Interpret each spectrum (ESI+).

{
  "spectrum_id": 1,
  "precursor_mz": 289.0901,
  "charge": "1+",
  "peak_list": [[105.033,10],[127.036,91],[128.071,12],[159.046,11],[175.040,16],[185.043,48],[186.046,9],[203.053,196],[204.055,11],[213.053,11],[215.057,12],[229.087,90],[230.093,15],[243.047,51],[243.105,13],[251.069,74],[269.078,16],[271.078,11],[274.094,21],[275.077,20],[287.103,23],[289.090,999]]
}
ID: C10H18NaO8+; most likely C10H18O8 as [M+Na]+. No structure assigned. Estimated probability 0.95. RT = 0.6 min.
Assigned peaks: 105.033: C7H5O+ (C3H13NaO7 lost) | 127.036: C4H8NaO3+ (C6H10O5 lost) | 185.043: C6H10NaO5+ (C4H8O3 lost) | 203.053: C6H12NaO6+ (C4H6O2 lost) | 243.047: C8H12NaO7+ (C2H6O lost) | 271.078: C10H16NaO7+ (H2O lost) | 289.090: C10H18NaO8+ precursor
Candidates for C10H18O8 [M+Na]+, with the chance of each: 0.50 CC(C)(OC1OC(CO)C(O)C(O)C1O)C(=O)O | 0.50 something else

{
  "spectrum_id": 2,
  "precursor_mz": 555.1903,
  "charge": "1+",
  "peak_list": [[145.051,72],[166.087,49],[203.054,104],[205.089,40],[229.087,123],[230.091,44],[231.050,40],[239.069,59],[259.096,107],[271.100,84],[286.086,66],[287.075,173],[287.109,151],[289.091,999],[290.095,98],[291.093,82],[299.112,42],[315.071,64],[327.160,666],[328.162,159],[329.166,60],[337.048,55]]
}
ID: C20H36NaO16+; most likely C10H18O8 as [2M+Na]+. No structure assigned. Another ion of the same compound would help confirm this. Estimated probability 0.92. RT = 0.6 min.
Assigned peaks: 203.054: C8H11O6+ | 231.050: C9H11O7+ | 239.069: C15H11O3+ | 259.096: C15H15O4+ | 287.075: C12H15O8+ | 287.109: C11H20NaO7+ | 289.091: C12H17O8+ | 291.093: C8H19O11+ | 299.112: C14H19O7+

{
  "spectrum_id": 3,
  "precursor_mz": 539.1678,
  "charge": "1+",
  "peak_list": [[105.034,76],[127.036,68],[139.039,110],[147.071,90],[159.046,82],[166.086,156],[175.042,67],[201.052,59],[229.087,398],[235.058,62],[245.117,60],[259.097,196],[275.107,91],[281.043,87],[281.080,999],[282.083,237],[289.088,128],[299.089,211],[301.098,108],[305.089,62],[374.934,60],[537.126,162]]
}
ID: Ion formula C30H28NaO8+; adduct and structure open. Estimated probability 0.96. RT = 0.7 min.
Assigned peaks: 105.034: C7H5O+ | 127.036: C4H8NaO3+ | 139.039: C7H7O3+ | 201.052: C10H10NaO3+ | 235.058: C10H12NaO5+ | 245.117: C15H17O3+ | 259.097: C15H15O4+ | 275.107: C19H15O2+ | 281.043: C14H10NaO5+ | 281.080: C17H13O4+ | 289.088: C10H18NaO8+ | 299.089: C15H16NaO5+

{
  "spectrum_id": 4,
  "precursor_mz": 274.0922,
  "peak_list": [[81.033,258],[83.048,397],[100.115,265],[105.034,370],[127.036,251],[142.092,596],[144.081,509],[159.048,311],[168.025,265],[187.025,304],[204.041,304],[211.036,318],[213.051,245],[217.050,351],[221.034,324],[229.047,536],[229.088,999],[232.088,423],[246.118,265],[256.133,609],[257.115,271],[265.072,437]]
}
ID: Unassigned. RT = 0.7 min

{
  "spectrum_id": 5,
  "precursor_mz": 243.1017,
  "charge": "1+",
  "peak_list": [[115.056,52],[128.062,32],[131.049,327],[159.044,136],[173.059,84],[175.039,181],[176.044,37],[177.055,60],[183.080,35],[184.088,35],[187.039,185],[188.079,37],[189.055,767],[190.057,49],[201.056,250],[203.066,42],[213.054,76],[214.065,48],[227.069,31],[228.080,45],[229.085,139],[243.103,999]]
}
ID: Ion formula C15H15O3+; adduct and structure open. Class: Coumarins and derivatives. Estimated probability 1.00. RT = 1.0 min.
Assigned peaks: 131.049: C9H7O+ (C6H8O2 lost) | 159.044: C10H7O2+ (C5H8O lost) | 173.059: C11H9O2+ (C4H6O lost) | 175.039: C10H7O3+ (C5H8 lost) | 177.055: C10H9O3+ (C5H6 lost) | 183.080: C13H11O+ (C2H4O2 lost) | 187.039: C11H7O3+ (C4H8 lost) | 189.055: C11H9O3+ (C4H6 lost) | 213.054: C13H9O3+ (C2H6 lost) | 229.085: C14H13O3+ (CH2 lost) | 243.103: C15H15O3+ precursor

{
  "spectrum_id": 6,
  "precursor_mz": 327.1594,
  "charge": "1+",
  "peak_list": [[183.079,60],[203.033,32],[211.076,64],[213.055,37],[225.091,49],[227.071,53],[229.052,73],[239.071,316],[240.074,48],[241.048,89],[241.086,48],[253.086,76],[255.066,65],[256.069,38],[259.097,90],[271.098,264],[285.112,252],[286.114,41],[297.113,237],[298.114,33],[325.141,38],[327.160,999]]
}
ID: C20H23O4+; most likely C20H22O4 as [M+H]+. No structure assigned. Estimated probability 0.98. RT = 1.0 min.
Assigned peaks: 183.079: C13H11O+ (C7H12O3 lost) | 203.033: C11H7O4+ (C9H16 lost) | 211.076: C14H11O2+ (C6H12O2 lost) | 213.055: C13H9O3+ (C7H14O lost) | 225.091: C15H13O2+ (C5H10O2 lost) | 227.071: C14H11O3+ (C6H12O lost) | 239.071: C15H11O3+ (C5H12O lost) | 241.086: C15H13O3+ (C5H10O lost) | 253.086: C16H13O3+ (C4H10O lost) | 255.066: C15H11O4+ (C5H12 lost) | 259.097: C15H15O4+ (C5H8 lost) | 285.112: C17H17O4+ (C3H6 lost) | 297.113: C18H17O4+ (C2H6 lost) | 327.160: C20H23O4+ precursor
Candidates for C20H22O4 [M+H]+, with the chance of each: 0.29 Dentatin, C=CC(C)(C)c1c2c(c(OC)c3ccc(=O)oc13)C=CC(C)(C)O2 | 0.17 C=CC(C)(C)c1c(OC)c2c(c3ccc(=O)oc13)OC(C)(C)C=C2 | 0.54 something else

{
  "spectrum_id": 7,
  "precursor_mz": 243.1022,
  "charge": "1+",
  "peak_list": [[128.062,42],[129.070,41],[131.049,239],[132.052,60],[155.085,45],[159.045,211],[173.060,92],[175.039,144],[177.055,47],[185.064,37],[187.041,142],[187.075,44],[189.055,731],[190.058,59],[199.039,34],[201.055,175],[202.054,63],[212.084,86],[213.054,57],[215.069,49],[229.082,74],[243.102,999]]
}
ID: Ion formula C15H15O3+; adduct and structure open. Class: Coumarins and derivatives. Estimated probability 1.00. RT = 1.0 min.
Assigned peaks: 129.070: C10H9+ (C5H6O3 lost) | 131.049: C9H7O+ (C6H8O2 lost) | 155.085: C12H11+ (C3H4O3 lost) | 159.045: C10H7O2+ (C5H8O lost) | 173.060: C11H9O2+ (C4H6O lost) | 175.039: C10H7O3+ (C5H8 lost) | 177.055: C10H9O3+ (C5H6 lost) | 187.075: C12H11O2+ (C3H4O lost) | 189.055: C11H9O3+ (C4H6 lost) | 199.039: C12H7O3+ (C3H8 lost) | 201.055: C12H9O3+ (C3H6 lost) | 213.054: C13H9O3+ (C2H6 lost) | 215.069: C13H11O3+ (C2H4 lost) | 243.102: C15H15O3+ precursor

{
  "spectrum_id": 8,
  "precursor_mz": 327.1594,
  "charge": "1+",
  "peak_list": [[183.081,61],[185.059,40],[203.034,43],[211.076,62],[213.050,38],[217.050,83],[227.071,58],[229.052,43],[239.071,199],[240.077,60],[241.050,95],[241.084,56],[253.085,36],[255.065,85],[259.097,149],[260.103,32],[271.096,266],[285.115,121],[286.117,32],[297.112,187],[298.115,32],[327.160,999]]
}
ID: Ion formula C20H23O4+; adduct and structure open. Estimated probability 1.00. RT = 1.0 min.
Assigned peaks: 185.059: C12H9O2+ (C8H14O2 lost) | 203.034: C11H7O4+ (C9H16 lost) | 211.076: C14H11O2+ (C6H12O2 lost) | 217.050: C12H9O4+ (C8H14 lost) | 239.071: C15H11O3+ (C5H12O lost) | 241.050: C14H9O4+ (C6H14 lost) | 253.085: C16H13O3+ (C4H10O lost) | 255.065: C15H11O4+ (C5H12 lost) | 259.097: C15H15O4+ (C5H8 lost) | 271.096: C16H15O4+ (C4H8 lost) | 297.112: C18H17O4+ (C2H6 lost) | 327.160: C20H23O4+ precursor

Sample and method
Sample origin: Citrus sinensis
Mass spectrometer: maXis 4G
Preparation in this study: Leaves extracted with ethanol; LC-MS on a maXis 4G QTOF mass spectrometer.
Material: leaf
Extract: ethanol
Method: maXis 4G LC-MS
Project: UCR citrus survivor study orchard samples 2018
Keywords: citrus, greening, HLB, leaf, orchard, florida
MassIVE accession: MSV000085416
